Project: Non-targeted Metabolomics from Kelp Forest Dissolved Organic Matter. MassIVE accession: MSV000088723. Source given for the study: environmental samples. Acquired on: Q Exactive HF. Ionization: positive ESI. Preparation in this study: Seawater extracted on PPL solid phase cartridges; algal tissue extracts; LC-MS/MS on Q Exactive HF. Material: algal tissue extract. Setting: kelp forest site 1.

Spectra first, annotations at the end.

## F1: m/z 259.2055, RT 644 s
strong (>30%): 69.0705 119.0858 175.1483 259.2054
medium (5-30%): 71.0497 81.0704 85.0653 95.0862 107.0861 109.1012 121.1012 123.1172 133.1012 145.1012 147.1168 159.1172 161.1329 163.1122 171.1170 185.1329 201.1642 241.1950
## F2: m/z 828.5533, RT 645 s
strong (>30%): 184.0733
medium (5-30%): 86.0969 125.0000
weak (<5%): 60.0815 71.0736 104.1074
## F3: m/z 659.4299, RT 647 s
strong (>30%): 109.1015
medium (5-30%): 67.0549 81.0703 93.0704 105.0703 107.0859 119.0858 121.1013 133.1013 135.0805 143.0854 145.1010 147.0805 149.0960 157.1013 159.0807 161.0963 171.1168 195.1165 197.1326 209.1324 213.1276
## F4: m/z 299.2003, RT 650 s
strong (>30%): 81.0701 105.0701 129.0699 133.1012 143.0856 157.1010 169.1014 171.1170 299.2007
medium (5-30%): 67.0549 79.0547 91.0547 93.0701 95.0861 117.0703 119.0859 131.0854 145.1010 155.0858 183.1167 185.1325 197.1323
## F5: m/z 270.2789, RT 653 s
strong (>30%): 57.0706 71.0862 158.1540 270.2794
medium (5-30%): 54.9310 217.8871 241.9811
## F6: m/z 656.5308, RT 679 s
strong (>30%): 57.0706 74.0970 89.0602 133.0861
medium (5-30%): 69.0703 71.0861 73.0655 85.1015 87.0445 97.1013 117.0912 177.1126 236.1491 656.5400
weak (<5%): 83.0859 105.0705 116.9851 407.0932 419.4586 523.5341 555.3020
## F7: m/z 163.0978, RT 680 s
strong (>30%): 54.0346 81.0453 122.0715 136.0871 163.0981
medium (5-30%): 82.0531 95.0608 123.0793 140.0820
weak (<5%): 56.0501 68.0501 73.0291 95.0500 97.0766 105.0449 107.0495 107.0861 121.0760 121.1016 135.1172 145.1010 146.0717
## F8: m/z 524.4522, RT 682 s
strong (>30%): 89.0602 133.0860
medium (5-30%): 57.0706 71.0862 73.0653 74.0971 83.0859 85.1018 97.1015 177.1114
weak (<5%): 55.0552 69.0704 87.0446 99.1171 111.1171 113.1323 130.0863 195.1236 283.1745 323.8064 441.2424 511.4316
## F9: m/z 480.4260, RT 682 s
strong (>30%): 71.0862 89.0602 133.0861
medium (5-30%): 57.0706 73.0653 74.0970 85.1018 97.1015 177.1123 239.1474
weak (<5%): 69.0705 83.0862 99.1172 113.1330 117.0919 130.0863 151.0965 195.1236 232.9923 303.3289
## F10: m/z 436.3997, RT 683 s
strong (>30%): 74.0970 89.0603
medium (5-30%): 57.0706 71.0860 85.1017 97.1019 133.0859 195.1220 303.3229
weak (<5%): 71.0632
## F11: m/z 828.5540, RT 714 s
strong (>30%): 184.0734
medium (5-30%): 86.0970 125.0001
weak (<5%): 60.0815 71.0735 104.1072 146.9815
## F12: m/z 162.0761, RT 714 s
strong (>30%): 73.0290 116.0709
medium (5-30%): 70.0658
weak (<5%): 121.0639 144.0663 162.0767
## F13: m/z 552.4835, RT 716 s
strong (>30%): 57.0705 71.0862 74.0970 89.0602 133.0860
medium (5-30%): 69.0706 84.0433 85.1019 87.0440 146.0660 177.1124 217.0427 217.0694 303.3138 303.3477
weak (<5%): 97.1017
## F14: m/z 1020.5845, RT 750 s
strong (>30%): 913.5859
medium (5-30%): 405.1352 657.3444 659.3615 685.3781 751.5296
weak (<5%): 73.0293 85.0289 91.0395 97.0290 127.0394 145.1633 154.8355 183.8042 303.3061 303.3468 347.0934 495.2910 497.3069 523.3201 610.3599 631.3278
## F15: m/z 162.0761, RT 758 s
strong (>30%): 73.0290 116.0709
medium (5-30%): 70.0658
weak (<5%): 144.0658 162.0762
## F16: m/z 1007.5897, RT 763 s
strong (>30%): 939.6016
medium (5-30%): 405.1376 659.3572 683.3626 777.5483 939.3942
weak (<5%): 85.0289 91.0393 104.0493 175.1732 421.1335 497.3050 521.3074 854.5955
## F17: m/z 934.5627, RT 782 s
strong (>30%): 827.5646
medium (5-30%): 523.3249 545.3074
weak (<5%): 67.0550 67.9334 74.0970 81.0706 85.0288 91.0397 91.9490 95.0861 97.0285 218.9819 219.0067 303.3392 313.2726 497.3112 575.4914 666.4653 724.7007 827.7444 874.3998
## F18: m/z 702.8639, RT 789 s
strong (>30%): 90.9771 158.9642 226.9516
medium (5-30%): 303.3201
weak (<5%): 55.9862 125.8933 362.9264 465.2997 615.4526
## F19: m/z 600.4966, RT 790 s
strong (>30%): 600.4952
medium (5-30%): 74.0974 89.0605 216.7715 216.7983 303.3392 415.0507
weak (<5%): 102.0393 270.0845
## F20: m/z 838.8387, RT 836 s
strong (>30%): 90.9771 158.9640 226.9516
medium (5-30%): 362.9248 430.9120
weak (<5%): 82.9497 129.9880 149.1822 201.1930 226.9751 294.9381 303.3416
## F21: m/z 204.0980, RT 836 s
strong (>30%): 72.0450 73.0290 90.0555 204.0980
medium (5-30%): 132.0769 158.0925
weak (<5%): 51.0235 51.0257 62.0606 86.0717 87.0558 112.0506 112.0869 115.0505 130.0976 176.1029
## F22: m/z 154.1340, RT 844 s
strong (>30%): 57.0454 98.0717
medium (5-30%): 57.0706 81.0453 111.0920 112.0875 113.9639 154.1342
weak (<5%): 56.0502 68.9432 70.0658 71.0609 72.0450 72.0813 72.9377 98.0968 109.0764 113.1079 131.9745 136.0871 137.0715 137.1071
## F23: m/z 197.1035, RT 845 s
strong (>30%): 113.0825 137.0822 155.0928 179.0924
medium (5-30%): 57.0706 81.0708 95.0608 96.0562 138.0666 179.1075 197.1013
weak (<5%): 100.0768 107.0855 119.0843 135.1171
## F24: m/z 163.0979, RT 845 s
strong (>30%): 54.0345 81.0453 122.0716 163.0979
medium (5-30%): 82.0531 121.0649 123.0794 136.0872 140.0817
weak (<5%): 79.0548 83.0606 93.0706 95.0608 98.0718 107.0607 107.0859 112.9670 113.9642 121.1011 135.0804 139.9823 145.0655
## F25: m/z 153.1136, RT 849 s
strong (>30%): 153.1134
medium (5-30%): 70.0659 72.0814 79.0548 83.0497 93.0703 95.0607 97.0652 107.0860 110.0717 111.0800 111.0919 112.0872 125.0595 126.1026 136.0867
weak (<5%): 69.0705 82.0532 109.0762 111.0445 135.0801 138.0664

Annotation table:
F1 (259.2055): The ion is C18H27O+. Likely class: Prenol lipids.
Fragment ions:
m/z 69.0705 C5H9+
m/z 71.0497 C4H7O+
m/z 81.0704 C6H9+
m/z 85.0653 C5H9O+
m/z 95.0862 C7H11+
m/z 107.0861 C8H11+
m/z 109.1012 C8H13+
m/z 119.0858 C9H11+
m/z 121.1012 C9H13+
m/z 123.1172 C9H15+
m/z 133.1012 C10H13+
m/z 145.1012 C11H13+
m/z 147.1168 C11H15+
m/z 159.1172 C12H15+
m/z 161.1329 C12H17+
m/z 163.1122 C11H15O+
m/z 171.1170 C13H15+
m/z 175.1483 C13H19+
m/z 185.1329 C14H17+
m/z 201.1642 C15H21+
m/z 241.1950 C18H25+
m/z 259.2054 precursor
F2 (828.5533): Level 3: PC 40:9 | C48H78NO8P | [M+H]+.
Fragment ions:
m/z 60.0815 C3H10N+
m/z 86.0969 C5H12N+
m/z 125.0000 C2H6O4P+
m/z 184.0733 C5H15NO4P+
F3 (659.4299): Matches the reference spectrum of Fucoxanthin. Formula C42H58O6, ion [M+H]+, structure C12(CC(=O)C(C)=CC=CC(C)=CC=CC=C(C)C=CC=C(C)C=C=C3C(C)(C)CC(OC(C)=O)CC3(C)O)OC1(C)CC(O)CC2(C)C.
Fragment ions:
m/z 67.0549 C5H7+
m/z 81.0703 C6H9+
m/z 93.0704 C7H9+
m/z 105.0703 C8H9+
m/z 107.0859 C8H11+
m/z 109.1015 C8H13+
m/z 119.0858 C9H11+
m/z 121.1013 C9H13+
m/z 133.1013 C10H13+
m/z 135.0805 C9H11O+
m/z 143.0854 C11H11+
m/z 145.1010 C11H13+
m/z 147.0805 C10H11O+
m/z 149.0960 C10H13O+
m/z 157.1013 C12H13+
m/z 159.0807 C11H11O+
m/z 161.0963 C11H13O+
m/z 171.1168 C13H15+
m/z 195.1165 C15H15+
m/z 197.1326 C15H17+
m/z 209.1324 C16H17+
m/z 213.1276 C15H17O+
F4 (299.2003): The ion is C20H27O2+.
Fragment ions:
m/z 67.0549 C5H7+
m/z 79.0547 C6H7+
m/z 81.0701 C6H9+
m/z 91.0547 C7H7+
m/z 93.0701 C7H9+
m/z 95.0861 C7H11+
m/z 105.0701 C8H9+
m/z 117.0703 C9H9+
m/z 119.0859 C9H11+
m/z 129.0699 C10H9+
m/z 131.0854 C10H11+
m/z 133.1012 C10H13+
m/z 143.0856 C11H11+
m/z 145.1010 C11H13+
m/z 155.0858 C12H11+
m/z 157.1010 C12H13+
m/z 169.1014 C13H13+
m/z 171.1170 C13H15+
m/z 183.1167 C14H15+
m/z 185.1325 C14H17+
m/z 197.1323 C15H17+
m/z 299.2007 precursor
F5 (270.2789): Likely formula C17H35NO ([M+H]+, ion C17H36NO+).
Fragment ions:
m/z 57.0706 C4H9+
m/z 71.0862 C5H11+
m/z 158.1540 C9H20NO+
m/z 270.2794 precursor
Candidates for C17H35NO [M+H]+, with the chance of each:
N,N-bis(2-ethylhexyl)formamide, CCCCC(CC)CN(C=O)CC(CC)CCCC 28%
N,N-dioctylformamide, CCCCCCCCN(C=O)CCCCCCCC 6%
N-octylnonanamide, CCCCCCCCNC(=O)CCCCCCCC 4%
something else 62%
F6 (656.5308): The ion is C34H74NO10+.
Fragment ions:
m/z 57.0706 C4H9+
m/z 69.0703 C5H9+
m/z 71.0861 C5H11+
m/z 73.0655 C4H9O+
m/z 83.0859 C6H11+
m/z 85.1015 C6H13+
m/z 87.0445 C4H7O2+
m/z 97.1013 C7H13+
m/z 117.0912 C6H13O2+
m/z 236.1491 C10H22NO5+
m/z 656.5400 precursor
F7 (163.0978): The ion is C8H11N4+.
Fragment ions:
m/z 54.0346 C3H4N+
m/z 81.0453 C4H5N2+
m/z 95.0608 C5H7N2+
m/z 122.0715 C6H8N3+
m/z 136.0871 C7H10N3+
m/z 163.0981 precursor
F8 (524.4522): The ion is C28H62NO7+. Likely class: Organooxygen compounds.
Fragment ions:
m/z 57.0706 C4H9+
m/z 71.0862 C5H11+
m/z 73.0653 C4H9O+
m/z 83.0859 C6H11+
m/z 85.1018 C6H13+
m/z 97.1015 C7H13+
F9 (480.4260): The ion is C26H58NO6+.
Fragment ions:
m/z 57.0706 C4H9+
m/z 71.0862 C5H11+
m/z 73.0653 C4H9O+
m/z 85.1018 C6H13+
m/z 97.1015 C7H13+
F10 (436.3997): The ion is C24H54NO5+. Likely class: Organooxygen compounds.
Fragment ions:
m/z 57.0706 C4H9+
m/z 71.0860 C5H11+
m/z 85.1017 C6H13+
m/z 97.1019 C7H13+
F11 (828.5540): Fragments are those of a phosphatidylcholine. Mass fits PC 40:9, C48H78NO8P, as [M+H]+.
Fragment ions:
m/z 60.0815 C3H10N+
m/z 86.0970 C5H12N+
m/z 125.0001 C2H6O4P+
m/z 184.0734 C5H15NO4P+
F12 (162.0761): The ion is C6H12NO4+.
Fragment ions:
m/z 70.0658 C4H8N+
m/z 73.0290 C3H5O2+
m/z 116.0709 C5H10NO2+
m/z 162.0767 precursor
F13 (552.4835): The ion is C30H66NO7+.
Fragment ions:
m/z 57.0705 C4H9+
m/z 69.0706 C5H9+
m/z 71.0862 C5H11+
m/z 85.1019 C6H13+
m/z 87.0440 C4H7O2+
m/z 97.1017 C7H13+
F14 (1020.5845): Unassigned.
F15 (162.0761): The ion is C6H12NO4+.
Fragment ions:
m/z 70.0658 C4H8N+
m/z 73.0290 C3H5O2+
m/z 116.0709 C5H10NO2+
m/z 162.0762 precursor
F16 (1007.5897): Unassigned.
F17 (934.5627): No confident match or formula.
F18 (702.8639): No annotation.
F19 (600.4966): Unassigned.
F20 (838.8387): No confident match or formula.
F21 (204.0980): Ion formula probably C7H14N3O4+.
Fragment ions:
m/z 72.0450 C3H6NO+
m/z 73.0290 C3H5O2+
m/z 86.0717 C3H8N3+
m/z 90.0555 C3H8NO2+
m/z 112.0869 C5H10N3+
m/z 132.0769 C4H10N3O2+
m/z 158.0925 C6H12N3O2+
m/z 204.0980 precursor
F22 (154.1340): Likely formula C8H15N3 ([M+H]+, ion C8H16N3+).
Fragment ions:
m/z 57.0454 C2H5N2+
m/z 57.0706 C4H9+
m/z 81.0453 C4H5N2+
m/z 98.0717 C4H8N3+
m/z 111.0920 C6H11N2+
m/z 112.0875 C5H10N3+
m/z 154.1342 precursor
F23 (197.1035): Likely formula C8H12N4O2 ([M+H]+, ion C8H13N4O2+).
Fragment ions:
m/z 57.0706 C4H9+
m/z 81.0708 C6H9+
m/z 95.0608 C5H7N2+
m/z 96.0562 C4H6N3+
m/z 100.0768 C5H10NO+
m/z 113.0825 C4H9N4+
m/z 137.0822 C6H9N4+
m/z 138.0666 C6H8N3O+
m/z 155.0928 C6H11N4O+
m/z 179.0924 C8H11N4O+
F24 (163.0979): The ion is C8H11N4+.
Fragment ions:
m/z 54.0345 C3H4N+
m/z 81.0453 C4H5N2+
m/z 95.0608 C5H7N2+
m/z 122.0716 C6H8N3+
m/z 136.0872 C7H10N3+
m/z 163.0979 precursor
F25 (153.1136): The ion is C7H13N4+.
Fragment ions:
m/z 69.0705 C5H9+
m/z 70.0659 C4H8N+
m/z 72.0814 C4H10N+
m/z 95.0607 C5H7N2+
m/z 109.0762 C6H9N2+
m/z 110.0717 C5H8N3+
m/z 111.0919 C6H11N2+
m/z 112.0872 C5H10N3+
m/z 126.1026 C6H12N3+
m/z 135.0801 C7H9N3+•
m/z 136.0867 C7H10N3+
m/z 153.1134 precursor
